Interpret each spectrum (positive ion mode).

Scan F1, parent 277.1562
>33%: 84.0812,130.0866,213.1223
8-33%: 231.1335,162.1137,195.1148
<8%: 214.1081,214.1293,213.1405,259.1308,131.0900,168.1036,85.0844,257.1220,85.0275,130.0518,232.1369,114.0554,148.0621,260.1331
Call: Formula C15H20N2O3 ([M+H]+), rings plus double bonds: 7. No structure assigned. Elutes at 0.7 min.
Peak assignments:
  84.0812 C5H10N+ (loss of C10H11NO3)
  130.0866 C6H12NO2+ (loss of C9H9NO)
  162.1137 C7H16NO3+ (loss of C8H5N)
  168.1036 C9H14NO2+ (loss of C6H7NO)
  213.1223 C10H17N2O3+ (loss of C5H4)
  213.1405 C14H17N2+ (loss of CH2O2 + H2O)

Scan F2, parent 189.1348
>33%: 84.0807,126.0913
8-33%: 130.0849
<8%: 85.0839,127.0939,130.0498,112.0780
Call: The ion is C7H17N4O2+. Class: Carboxylic acids and derivatives. Confidence 0.97. Elutes at 1.2 min.
Peak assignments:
  84.0807 C5H10N+ (loss of C2H7N3O2)

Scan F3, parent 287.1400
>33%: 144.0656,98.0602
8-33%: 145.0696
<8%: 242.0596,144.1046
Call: Ion C16H19N2O3+, likely [M+H]+ of C16H18N2O3; structure open. Confidence 0.95. Elutes at 4.1 min.
Peak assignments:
  98.0602 C5H8NO+ (loss of C11H11NO2)
  144.0656 C6H10NO3+ (loss of C10H9N)
